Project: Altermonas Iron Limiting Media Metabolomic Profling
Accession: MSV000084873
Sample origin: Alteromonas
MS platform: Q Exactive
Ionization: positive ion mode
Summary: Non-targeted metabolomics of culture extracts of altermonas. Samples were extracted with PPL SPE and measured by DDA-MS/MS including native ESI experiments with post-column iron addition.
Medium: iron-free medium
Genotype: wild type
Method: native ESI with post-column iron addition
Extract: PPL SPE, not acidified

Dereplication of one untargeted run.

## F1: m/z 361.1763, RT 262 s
83.0498 = 7 <C5H7O+> / 86.0607 = 5 <C4H8NO+> / 86.0970 = 20 <C5H12N+> / 95.0497 = 2 / 96.0449 = 9 <C5H6NO+> / 98.0605 = 9 <C5H8NO+> / 124.1123 = 2 / 126.0552 = 4 <C6H8NO2+> / 136.0759 = 12 <C8H10NO+> / 152.1071 = 100 <C9H14NO+> / 154.0864 = 6 <C8H12NO2+> / 154.1227 = 5 <C9H16NO+> / 165.0547 = 7 <C9H9O3+> / 180.1021 = 10 <C10H14NO2+> / 182.0815 = 4 / 202.0864 = 56 <C12H12NO2+> / 231.1164 = 3 / 248.0916 = 10 <C13H14NO4+> / 315.1711 = 5 <C18H23N2O3+ loss of CH2O2> / 333.0895 = 5 / 343.1685 = 3 / 361.1758 = 12 <precursor>
Annotation: The ion is C19H25N2O5+. (p = 0.96)

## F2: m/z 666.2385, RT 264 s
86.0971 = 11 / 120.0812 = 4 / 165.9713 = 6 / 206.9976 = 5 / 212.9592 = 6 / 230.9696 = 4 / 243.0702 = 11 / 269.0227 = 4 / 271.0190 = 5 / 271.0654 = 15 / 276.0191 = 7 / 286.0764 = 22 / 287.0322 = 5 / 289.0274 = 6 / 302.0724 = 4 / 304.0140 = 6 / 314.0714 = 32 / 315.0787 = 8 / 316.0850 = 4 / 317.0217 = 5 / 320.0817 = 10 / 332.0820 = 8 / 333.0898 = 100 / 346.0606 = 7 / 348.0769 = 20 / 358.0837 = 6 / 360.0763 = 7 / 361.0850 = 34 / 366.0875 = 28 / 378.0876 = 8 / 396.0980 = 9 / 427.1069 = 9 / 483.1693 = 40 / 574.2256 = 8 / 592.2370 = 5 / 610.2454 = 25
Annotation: Unassigned.

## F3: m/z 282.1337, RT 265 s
84.0450 = 6 <C4H6NO+> / 85.0290 = 6 <C4H5O2+> / 107.0859 = 17 <C8H11+> / 109.1016 = 3 / 111.0444 = 3 / 130.0500 = 3 / 135.0805 = 2 / 152.0707 = 4 / 152.1070 = 7 <C9H14NO+> / 153.0911 = 3 / 162.1277 = 3 / 170.0812 = 12 <C8H12NO3+> / 180.0656 = 20 <C9H10NO3+> / 190.1227 = 17 <C12H16NO+ loss of C2H4O4> / 192.1385 = 2 / 208.1335 = 4 / 218.1177 = 38 <C13H16NO2+ loss of CH2O2 + H2O> / 236.1281 = 100 <C13H18NO3+ loss of CH2O2> / 241.1549 = 3 / 264.1229 = 12 <C14H18NO4+ loss of H2O> / 282.1335 = 27 <precursor>
Annotation: Ion C14H20NO5+, likely [M+H]+ of C14H19NO5; structure open. Likely class: Carboxylic acids and derivatives. (p = 0.76)

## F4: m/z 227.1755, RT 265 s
86.0606 = 9 <C4H8NO+> / 86.0970 = 100 <C5H12N+> / 98.0969 = 2 / 114.0552 = 5 <C5H8NO2+> / 114.0916 = 12 <C6H12NO+> / 153.1386 = 3 / 154.1590 = 15 <C10H20N+ loss of C2H3NO2> / 181.1337 = 5 <C10H17N2O+ loss of C2H6O> / 182.1540 = 27 <C11H20NO+ loss of CH3NO> / 199.1442 = 3 / 199.1806 = 14 <C11H23N2O+ loss of CO> / 227.1750 = 55 <precursor>
Annotation: The ion is C12H23N2O2+. Likely class: Carboxylic acids and derivatives. (p = 1.00)

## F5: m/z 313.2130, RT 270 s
86.0606 = 10 <C4H8NO+> / 86.0971 = 23 <C5H12N+> / 98.0604 = 5 <C5H8NO+> / 120.0812 = 11 <C8H10N+> / 126.0915 = 21 <C7H12NO+> / 126.1280 = 18 <C8H16N+> / 132.1021 = 9 <C6H14NO2+> / 136.0760 = 12 <C8H10NO+> / 136.1123 = 30 <C9H14N+> / 138.0551 = 15 <C7H8NO2+> / 138.0913 = 7 <C8H12NO+> / 140.1071 = 7 <C8H14NO+> / 150.0916 = 10 <C9H12NO+> / 154.0865 = 80 <C8H12NO2+> / 154.1227 = 52 <C9H16NO+> / 154.1588 = 9 <C10H20N+> / 155.1180 = 6 <C8H15N2O+> / 164.0706 = 21 <C9H10NO2+> / 168.1022 = 43 <C9H14NO2+> / 168.1385 = 35 <C10H18NO+> / 170.1178 = 19 <C9H16NO2+> / 178.0867 = 14 / 182.0815 = 37 <C9H12NO3+> / 182.1176 = 18 <C10H16NO2+> / 196.0972 = 13 <C10H14NO3+> / 196.1334 = 92 <C11H18NO2+> / 200.1646 = 35 <C11H22NO2+> / 249.1602 = 15 <C14H21N2O2+ loss of C2H8O2> / 250.1440 = 9 <C14H20NO3+ loss of C2H9NO> / 267.1482 = 18 / 267.1709 = 50 <C14H23N2O3+ loss of C2H6O> / 269.1651 = 8 / 285.2166 = 9 <C15H29N2O3+ loss of CO> / 295.1672 = 9 / 295.2015 = 100 <C16H27N2O3+ loss of H2O> / 313.2097 = 32 <precursor>
Annotation: Ion C16H29N2O4+, likely [M+H]+ of C16H28N2O4; structure open. (p = 0.82)

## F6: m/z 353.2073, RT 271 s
86.0970 = 3 / 107.0859 = 2 / 148.1120 = 5 <C10H14N+> / 150.1278 = 5 <C10H16N+> / 164.1070 = 10 <C10H14NO+> / 176.1071 = 10 <C11H14NO+> / 178.1227 = 10 <C11H16NO+> / 194.1177 = 48 <C11H16NO2+> / 196.0945 = 6 / 210.1115 = 8 / 220.1697 = 47 <C14H22NO+> / 222.1126 = 8 <C12H16NO3+> / 240.1229 = 4 / 251.1390 = 3 / 261.1963 = 5 <C16H25N2O+ loss of C2H4O4> / 263.2118 = 12 <C16H27N2O+ loss of C2H2O4> / 266.1751 = 34 <C15H24NO3+ loss of C3H5NO2> / 279.1343 = 2 / 279.2065 = 11 <C16H27N2O2+ loss of C2H2O3> / 307.2016 = 100 <C17H27N2O3+ loss of CH2O2> / 309.2164 = 2 / 325.2122 = 5 <C17H29N2O4+ loss of CO> / 335.1957 = 7 / 353.2070 = 78 <precursor>
Annotation: Ion C18H29N2O5+, likely [M+H]+ of C18H28N2O5; structure open. Likely class: Carboxylic acids and derivatives. (p = 0.93)

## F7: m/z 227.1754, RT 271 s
86.0606 = 11 <C4H8NO+> / 86.0970 = 100 <C5H12N+> / 98.0969 = 2 / 100.0761 = 2 / 114.0553 = 6 <C5H8NO2+> / 114.0916 = 13 <C6H12NO+> / 153.1386 = 4 <C9H17N2+ loss of C3H6O2> / 154.1590 = 14 <C10H20N+ loss of C2H3NO2> / 181.1335 = 7 <C10H17N2O+ loss of C2H6O> / 182.1539 = 26 <C11H20NO+ loss of CH3NO> / 199.1440 = 4 / 199.1806 = 12 <C11H23N2O+ loss of CO> / 209.1285 = 2 / 227.1748 = 48 <precursor>
Annotation: The ion is C12H23N2O2+. Likely class: Carboxylic acids and derivatives. (p = 1.00)

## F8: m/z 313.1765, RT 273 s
86.0969 = 5 <C5H12N+> / 108.0811 = 2 / 110.0604 = 3 / 126.0915 = 25 <C7H12NO+> / 136.0757 = 14 <C8H10NO+> / 138.0550 = 22 <C7H8NO2+> / 138.0913 = 9 <C8H12NO+> / 140.1070 = 3 / 150.0914 = 3 / 154.0863 = 100 <C8H12NO2+> / 164.0706 = 35 <C9H10NO2+> / 168.1019 = 18 <C9H14NO2+> / 178.0863 = 5 <C10H12NO2+> / 182.0812 = 60 <C9H12NO3+> / 196.0969 = 8 <C10H14NO3+> / 196.1333 = 4 <C11H18NO2+> / 199.1077 = 3 / 249.1597 = 12 <C14H21N2O2+ loss of CH2O2 + H2O> / 267.1705 = 44 <C14H23N2O3+ loss of CH2O2> / 277.1545 = 2 / 295.1653 = 6 <C15H23N2O4+ loss of H2O> / 295.2018 = 2 / 313.1786 = 14 <precursor>
Annotation: Best ion formula, uncertain: C15H25N2O5+. (p = 0.81)

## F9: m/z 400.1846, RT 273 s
86.0970 = 14 <C5H12N+> / 128.1073 = 4 <C7H14NO+> / 140.0319 = 23 <C4H7NNaO3+> / 142.0861 = 2 / 163.0730 = 2 / 165.0886 = 3 / 177.0884 = 4 <C9H14NaO2+> / 188.0685 = 5 <C9H11NNaO2+> / 195.0991 = 2 / 227.1174 = 2 / 227.1762 = 3 / 241.0953 = 5 <C12H14N2NaO2+> / 241.1548 = 3 / 241.1909 = 6 <C13H25N2O2+> / 255.1107 = 2 / 255.1708 = 2 / 269.0893 = 3 / 287.1003 = 90 <C13H16N2NaO4+> / 290.1503 = 2 / 301.1182 = 2 / 310.1326 = 2 / 400.1847 = 100 <precursor>
Annotation: Ion C19H27N3NaO5+, likely [M+Na]+ of C19H27N3O5; structure open. (p = 0.94)

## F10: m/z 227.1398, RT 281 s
86.0606 = 15 <C4H8NO+> / 86.0970 = 100 <C5H12N+> / 100.0761 = 3 / 114.0553 = 9 <C5H8NO2+> / 114.0917 = 13 <C6H12NO+> / 153.1384 = 5 <C9H17N2+ loss of C2H2O3> / 154.1228 = 2 / 154.1590 = 11 / 181.1340 = 9 <C10H17N2O+ loss of CH2O2> / 182.1540 = 20 / 199.1442 = 5 <C10H19N2O2+ loss of CO> / 199.1806 = 10 / 209.1286 = 3 / 227.1393 = 80 <precursor>
Annotation: The ion is C11H19N2O3+. Likely class: Carboxylic acids and derivatives. (p = 1.00)

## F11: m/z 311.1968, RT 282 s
86.0970 = 3 / 98.0605 = 18 <C5H8NO+> / 110.0604 = 9 <C6H8NO+> / 152.0725 = 2 / 152.1070 = 100 <C9H14NO+> / 166.1227 = 84 <C10H16NO+> / 180.1019 = 25 <C10H14NO2+> / 194.1176 = 18 <C11H16NO2+> / 311.1966 = 9 <precursor>
Annotation: Ion C16H27N2O4+, likely [M+H]+ of C16H26N2O4; structure open. Likely class: Carboxylic acids and derivatives. (p = 0.81)

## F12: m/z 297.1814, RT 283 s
84.0449 = 5 <C4H6NO+> / 86.0606 = 15 <C4H8NO+> / 86.0969 = 19 <C5H12N+> / 96.0448 = 4 <C5H6NO+> / 110.0967 = 10 <C7H12N+> / 112.0760 = 2 / 114.0552 = 6 <C5H8NO2+> / 132.1020 = 8 <C6H14NO2+> / 138.0914 = 100 <C8H12NO+> / 140.1069 = 31 <C8H14NO+> / 142.0498 = 11 <C6H8NO3+> / 152.1069 = 41 <C9H14NO+> / 154.1226 = 4 / 156.1019 = 9 <C8H14NO2+> / 166.0862 = 10 <C9H12NO2+> / 170.1175 = 9 <C9H16NO2+> / 180.1018 = 4 <C10H14NO2+> / 184.0968 = 4 / 198.1125 = 36 <C10H16NO3+ loss of C5H9NO> / 251.1752 = 5 <C14H23N2O2+ loss of CH2O2> / 297.1811 = 35 <precursor>
Annotation: The ion is C15H25N2O4+. (p = 0.99)

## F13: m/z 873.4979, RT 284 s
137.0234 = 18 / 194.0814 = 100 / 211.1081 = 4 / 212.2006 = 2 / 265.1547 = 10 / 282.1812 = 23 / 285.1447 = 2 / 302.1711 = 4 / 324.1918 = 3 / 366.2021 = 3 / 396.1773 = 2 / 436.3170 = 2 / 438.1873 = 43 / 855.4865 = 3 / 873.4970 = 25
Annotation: Not annotated.

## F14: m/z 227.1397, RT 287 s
86.0606 = 18 <C4H8NO+> / 86.0970 = 100 <C5H12N+> / 100.0761 = 3 / 114.0553 = 9 <C5H8NO2+> / 114.0916 = 12 <C6H12NO+> / 153.1386 = 6 <C9H17N2+ loss of C2H2O3> / 154.1229 = 3 / 154.1590 = 10 / 167.1180 = 2 / 181.1324 = 10 / 182.1540 = 17 / 199.1442 = 6 <C10H19N2O2+ loss of CO> / 199.1806 = 9 / 209.1285 = 3 / 227.1392 = 89 <precursor>
Annotation: The ion is C11H19N2O3+. (p = 1.00)

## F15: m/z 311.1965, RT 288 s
98.0605 = 3 / 110.0603 = 7 <C6H8NO+> / 152.1070 = 100 <C9H14NO+> / 166.1226 = 32 <C10H16NO+> / 180.1019 = 24 <C10H14NO2+> / 194.1176 = 8 <C11H16NO2+> / 311.1965 = 7 <precursor>
Annotation: Ion C16H27N2O4+, likely [M+H]+ of C16H26N2O4; structure open. Likely class: Carboxylic acids and derivatives. (p = 0.81)

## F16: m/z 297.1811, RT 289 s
84.0450 = 7 <C4H6NO+> / 86.0606 = 14 <C4H8NO+> / 86.0970 = 15 <C5H12N+> / 96.0448 = 3 / 110.0968 = 10 <C7H12N+> / 112.0760 = 2 / 114.0553 = 5 <C5H8NO2+> / 132.1020 = 8 <C6H14NO2+> / 138.0914 = 100 <C8H12NO+> / 140.1070 = 43 <C8H14NO+> / 142.0499 = 10 <C6H8NO3+> / 152.1070 = 17 <C9H14NO+> / 154.1227 = 3 / 156.1020 = 8 <C8H14NO2+> / 166.0863 = 8 <C9H12NO2+> / 170.1176 = 10 <C9H16NO2+> / 184.0971 = 2 / 198.1126 = 33 <C10H16NO3+ loss of C5H9NO> / 251.1754 = 7 <C14H23N2O2+ loss of CH2O2> / 297.1809 = 40 <precursor>
Annotation: The ion is C15H25N2O4+. (p = 0.99)

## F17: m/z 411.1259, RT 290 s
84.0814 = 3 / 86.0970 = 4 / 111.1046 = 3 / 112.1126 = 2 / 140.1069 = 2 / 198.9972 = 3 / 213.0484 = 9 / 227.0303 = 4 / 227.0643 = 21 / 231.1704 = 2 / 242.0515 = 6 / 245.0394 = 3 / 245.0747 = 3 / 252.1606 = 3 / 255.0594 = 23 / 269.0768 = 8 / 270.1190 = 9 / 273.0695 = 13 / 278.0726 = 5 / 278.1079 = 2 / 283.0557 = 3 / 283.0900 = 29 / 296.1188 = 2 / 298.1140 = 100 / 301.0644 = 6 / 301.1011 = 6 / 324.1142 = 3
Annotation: No annotation.

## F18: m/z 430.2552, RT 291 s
84.0450 = 3 / 86.0970 = 2 / 98.0969 = 6 <C6H12N+> / 100.0762 = 2 / 110.0968 = 3 / 112.1124 = 4 / 118.0866 = 6 <C5H12NO2+> / 126.0915 = 9 <C7H12NO+> / 127.1232 = 2 / 138.0915 = 4 <C8H12NO+> / 140.1071 = 8 <C8H14NO+> / 144.1020 = 16 <C7H14NO2+> / 154.0863 = 2 / 155.1179 = 14 <C8H15N2O+> / 158.0813 = 6 <C7H12NO3+> / 181.1336 = 3 / 195.1493 = 8 <C11H19N2O+> / 197.1649 = 4 / 201.1235 = 8 <C9H17N2O3+> / 211.1805 = 3 / 223.1443 = 2 / 225.1598 = 19 <C12H21N2O2+> / 227.1390 = 7 <C11H19N2O3+> / 239.1755 = 16 <C13H23N2O2+> / 241.1547 = 14 <C12H21N2O3+> / 253.1547 = 4 / 267.1704 = 4 / 269.1497 = 2 / 271.1652 = 100 <C13H23N2O4+> / 285.1809 = 93 <C14H25N2O4+> / 299.1603 = 4 / 313.1760 = 4 / 386.2288 = 5 <C18H32N3O6+ loss of C2H4O> / 430.2550 = 16 <precursor>
Annotation: Ion C20H36N3O7+, likely [M+H]+ of C20H35N3O7; structure open. (p = 0.98)
